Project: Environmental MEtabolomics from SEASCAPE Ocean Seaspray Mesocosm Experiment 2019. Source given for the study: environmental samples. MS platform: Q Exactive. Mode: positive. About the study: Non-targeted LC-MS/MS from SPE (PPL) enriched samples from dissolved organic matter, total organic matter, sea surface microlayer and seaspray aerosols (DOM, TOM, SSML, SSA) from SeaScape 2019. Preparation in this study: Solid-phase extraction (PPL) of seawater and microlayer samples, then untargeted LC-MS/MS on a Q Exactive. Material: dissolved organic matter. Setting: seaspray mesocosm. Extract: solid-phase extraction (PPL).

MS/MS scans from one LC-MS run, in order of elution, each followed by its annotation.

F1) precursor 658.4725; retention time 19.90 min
| 57.0697 | 0.05 | C4H9+,
| 59.0489 | 0.12 | C3H7O+,
| 71.0853 | 0.08 | C5H11+,
| 85.1010 | 0.09 | C6H13+,
| 87.0431 | 0.02 |,
| 89.0594 | 0.18 | C4H9O2+,
| 97.1005 | 0.02 |,
| 117.0544 | 1.00 | C5H9O3+,
| 117.0904 | 0.03 |,
| 133.0860 | 0.05 | C6H13O3+,
| 161.0809 | 0.05 | C7H13O4+
Ion C32H68NO12+, likely [M+NH4]+ of C32H64O12; structure open. Class: Carboxylic acids and derivatives. Confidence 0.99.
Chance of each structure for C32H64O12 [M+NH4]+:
CCCCCCCCCCCOCCOCCOCCOCCOCCOCCOCCOCCOCCOCC(=O)OC (in silico): 21%
none of these: 79%

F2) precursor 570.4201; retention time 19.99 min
| 57.0696 | 0.05 | C4H9+,
| 59.0489 | 0.10 | C3H7O+,
| 71.0853 | 0.08 | C5H11+,
| 73.0646 | 0.02 |,
| 85.1009 | 0.10 | C6H13+,
| 89.0594 | 0.17 | C4H9O2+,
| 117.0544 | 1.00 | C5H9O3+,
| 117.0907 | 0.02 |,
| 118.0577 | 0.05 |,
| 133.0858 | 0.05 | C6H13O3+,
| 161.0808 | 0.05 | C7H13O4+,
| 177.1119 | 0.02 |
Ion C28H60NO10+, likely [M+NH4]+ of C28H56O10; structure open. Class: Carboxylic acids and derivatives. Confidence 0.99.
Chance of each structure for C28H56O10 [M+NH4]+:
CCCCCCCCCCCOCCOCCOCCOCCOCCOCCOCCOCC(=O)OC (in silico): 19%
CCCCCCCCCCOCCOCCOCCOCCOCCOCCOCCOCCC(=O)OC: 6%
none of these: 75%

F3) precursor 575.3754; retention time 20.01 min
| 233.1534 | 0.15 | C15H21O2+,
| 549.3194 | 0.01 |,
| 575.3755 | 1.00 | C28H56NaO10+ precursor
Ion C28H56NaO10+, likely [M+Na]+ of C28H56O10; structure open. Class: Carboxylic acids and derivatives. This ion alone may not settle the call. Confidence 0.93.

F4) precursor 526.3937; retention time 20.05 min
| 57.0698 | 0.04 | C4H9+,
| 59.0490 | 0.08 | C3H7O+,
| 71.0852 | 0.04 | C5H11+,
| 85.1011 | 0.10 | C6H13+,
| 89.0595 | 0.14 | C4H9O2+,
| 99.1162 | 0.02 |,
| 117.0544 | 1.00 | C5H9O3+,
| 133.0857 | 0.06 | C6H13O3+,
| 161.0805 | 0.04 | C7H13O4+
Ion C26H56NO9+, likely [M+NH4]+ of C26H52O9; structure open. Class: Carboxylic acids and derivatives. Confidence 0.99.
Chance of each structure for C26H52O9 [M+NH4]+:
CCCCCCCCCCCOCCOCCOCCOCCOCCOCCOCC(=O)OC (in silico): 22%
none of these: 78%

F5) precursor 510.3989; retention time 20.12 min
| 59.0486 | 0.09 | C3H7O+,
| 63.9387 | 0.03 |,
| 65.9610 | 0.03 |,
| 71.0848 | 0.06 | C5H11+,
| 85.1003 | 0.10 | C6H13+,
| 87.0432 | 0.07 | C4H7O2+,
| 89.0592 | 0.14 | C4H9O2+,
| 103.0387 | 0.03 |,
| 103.0736 | 0.04 |,
| 117.0543 | 1.00 | C5H9O3+,
| 118.0572 | 0.07 |,
| 127.0745 | 0.03 |,
| 133.0845 | 0.10 |,
| 161.0799 | 0.06 | C7H13O4+,
| 177.1116 | 0.03 |,
| 177.9550 | 0.04 |,
| 263.1110 | 0.03 |,
| 379.0444 | 0.03 |,
| 384.1680 | 0.05 |
Ion C26H56NO8+, likely [M+NH4]+ of C26H52O8; structure open. Confidence 0.97.
Chance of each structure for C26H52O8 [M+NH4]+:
CCCCCCCCCCCCCOCCOCCOCCOCCOCCOCC(=O)OC: 49%
CCCCCCCCCCCCOCCOCCOCCOCCOCCOCCC(=O)OC: 13%
CCCCCCCCCCCCCOCCOCCOCCOCCOCCOCCC(=O)O: 5%
none of these: 33%

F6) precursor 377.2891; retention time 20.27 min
| 57.0697 | 0.06 | C4H9+,
| 59.0489 | 0.14 | C3H7O+,
| 71.0852 | 0.09 | C5H11+,
| 85.1008 | 0.08 | C6H13+,
| 87.0436 | 0.05 | C4H7O2+,
| 89.0594 | 0.14 | C4H9O2+,
| 103.0750 | 0.04 |,
| 117.0543 | 1.00 | C5H9O3+,
| 133.0858 | 0.03 |,
| 163.0959 | 0.02 |
Ion C20H41O6+, likely [M+H]+ of C20H40O6; structure open. Class: Carboxylic acids and derivatives. Confidence 0.99.
Chance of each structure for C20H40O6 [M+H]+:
CCCCCCCCCCCOCCOCCOCCOCC(=O)OC (in silico): 15%
none of these: 85%

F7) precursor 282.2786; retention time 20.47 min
| 200.2008 | 1.00 | C12H26NO+,
| 201.2041 | 0.11 |,
| 282.2791 | 0.45 | C18H36NO+ precursor
Ion C18H36NO+, likely [M+H]+ of C18H35NO; structure open. Confidence 0.99.
Chance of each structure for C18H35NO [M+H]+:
N-cyclohexyldodecanamide, CCCCCCCCCCCC(=O)NC1CCCCC1: 46%
none of these: 54%

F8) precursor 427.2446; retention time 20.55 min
| 109.1010 | 0.08 | C8H13+,
| 127.1120 | 0.06 | C8H15O+,
| 167.1041 | 0.98 | C8H16NaO2+,
| 168.1080 | 0.06 |,
| 171.0050 | 0.14 |,
| 175.0147 | 0.02 |,
| 189.0157 | 0.60 | C8H6NaO4+,
| 190.0188 | 0.05 |,
| 301.1406 | 0.54 | C16H22NaO4+,
| 302.1447 | 0.06 |,
| 315.1202 | 0.98 | C16H20NaO5+,
| 316.1232 | 0.12 |,
| 427.2453 | 1.00 | C24H36NaO5+ precursor
Ion C24H36NaO5+, likely [M+Na]+ of C24H36O5; structure open. Class: Benzene and substituted derivatives. Confidence 0.98.
Chance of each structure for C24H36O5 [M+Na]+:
CCCCC(CC)COC(=O)c1ccccc1C(=O)OCC(CC)CCC(C)=O (in silico): 8%
2-O-octanoyl 1-O-octyl benzene-1,2-dicarboxylate, CCCCCCCCOC(=O)c1ccccc1C(=O)OC(=O)CCCCCCC: 5%
none of these: 87%

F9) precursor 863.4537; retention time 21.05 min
| 52.0179 | 0.02 |,
| 53.9350 | 0.02 |,
| 64.9457 | 0.02 |,
| 102.1322 | 0.02 |,
| 113.9785 | 0.02 |,
| 306.8772 | 0.02 |,
| 307.1458 | 0.02 |,
| 321.0930 | 0.02 | C14H18NaO7+,
| 349.1642 | 0.02 | C19H25O6+,
| 356.7086 | 0.02 |,
| 365.1525 | 0.04 | C26H21O2+,
| 379.8621 | 0.02 |,
| 393.1493 | 0.08 |,
| 393.2375 | 0.04 |,
| 395.2184 | 0.12 | C23H32NaO4+,
| 396.2189 | 0.04 |,
| 521.2859 | 0.07 | C30H42NaO6+,
| 665.4183 | 0.02 | C44H57O5+,
| 691.4143 | 0.05 |,
| 693.3947 | 0.24 | C39H58NaO9+,
| 694.4060 | 0.09 | C41H58O9+•,
| 735.4013 | 0.06 |,
| 736.4064 | 0.05 |,
| 737.3860 | 0.47 |,
| 738.3840 | 0.23 |,
| 863.4525 | 1.00 | C47H68NaO13+ precursor
Ion C47H68NaO13+, likely [M+Na]+ of C47H68O13; structure open. This ion alone may not settle the call. Confidence 0.90.

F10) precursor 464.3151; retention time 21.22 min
| 158.0963 | 0.19 | C11H12N+,
| 161.0958 | 0.10 | C11H13O+,
| 173.1198 | 0.08 |,
| 203.1065 | 0.04 | C13H15O2+,
| 217.1588 | 0.03 |,
| 261.1263 | 0.03 |,
| 278.1534 | 0.25 | C19H20NO+,
| 293.1772 | 0.09 |,
| 296.1276 | 0.02 |,
| 302.1534 | 0.02 |,
| 320.1638 | 0.24 | C21H22NO2+,
| 320.2006 | 0.20 | C22H26NO+,
| 325.1677 | 0.02 |,
| 334.2164 | 0.12 | C23H28NO+,
| 335.2238 | 0.17 | C23H29NO+•,
| 336.1593 | 0.03 |,
| 352.1903 | 1.00 | C22H26NO3+,
| 360.2688 | 0.04 | C26H34N+,
| 362.2472 | 0.17 | C25H32NO+,
| 367.2140 | 0.08 |,
| 376.2263 | 0.05 | C25H30NO2+,
| 377.2708 | 0.15 | C26H35NO+•,
| 392.2216 | 0.03 |,
| 408.2528 | 0.35 | C26H34NO3+,
| 464.3149 | 0.38 | C30H42NO3+ precursor
Ion formula C30H42NO3+; adduct and structure open. Confidence 0.92.

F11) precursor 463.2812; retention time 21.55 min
| 219.0622 | 0.01 |,
| 231.1350 | 0.08 | C13H20NaO2+,
| 232.1377 | 0.01 |,
| 233.1533 | 0.04 | C15H21O2+,
| 249.1450 | 0.01 |,
| 255.1351 | 0.38 | C15H20NaO2+,
| 256.1385 | 0.04 |,
| 273.1456 | 0.03 | C15H22NaO3+,
| 296.1612 | 0.01 |,
| 319.1304 | 0.01 |,
| 375.1954 | 0.02 |,
| 407.2187 | 0.21 | C24H32NaO4+,
| 408.2219 | 0.04 |,
| 425.2262 | 0.01 |,
| 463.2812 | 1.00 | C28H40NaO4+ precursor
Ion C28H40NaO4+, likely [M+Na]+ of C28H40O4; structure open. Class: Prenol lipids. Confidence 0.98.
Chance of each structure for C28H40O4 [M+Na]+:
CCCCCC=CC(C)=CC=CC(=O)OC1CCC2C(O)c3occ(C)c3CC2(C)C1C: 6%
CCCCCC=CC(C)=CC=CC(=O)OC1CCC2C(=O)C(=O)C(=C(C)C)CC2(C)C1C (in silico): 6%
none of these: 88%

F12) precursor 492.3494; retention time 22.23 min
| 57.0696 | 0.13 | C4H9+,
| 59.9898 | 0.04 | CH2NS+,
| 100.0753 | 0.04 | C5H10NO+,
| 116.0525 | 0.62 | C5H10NS+,
| 118.0859 | 0.03 |,
| 156.1380 | 0.52 | C9H18NO+,
| 169.1011 | 0.03 |,
| 172.1151 | 1.00 | C9H18NS+,
| 187.1118 | 0.02 |,
| 190.1254 | 0.06 | C9H20NOS+,
| 320.1666 | 0.17 | C18H26NO2S+,
| 338.1777 | 0.59 | C18H28NO3S+,
| 376.2310 | 0.03 |,
| 380.2243 | 0.03 |,
| 394.2401 | 0.27 | C22H36NO3S+,
| 436.2827 | 0.06 |
Ion formula C29H50NO3S+; adduct and structure open. Confidence 0.95.

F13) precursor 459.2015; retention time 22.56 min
| 109.1007 | 0.19 | C8H13+,
| 127.1114 | 0.21 | C8H15O+,
| 139.0002 | 0.03 |,
| 167.1040 | 0.09 | C8H16NaO2+,
| 202.9612 | 0.02 |,
| 220.9727 | 0.03 |,
| 221.1139 | 0.10 | C11H18NaO3+,
| 249.1091 | 1.00 | C12H18NaO4+,
| 257.1245 | 0.02 |,
| 265.1049 | 0.06 | C12H18NaO5+,
| 329.0666 | 0.02 |
Ion C20H36NaO8S+, likely [M+Na]+ of C20H36O8S; structure open. Confidence 0.97.
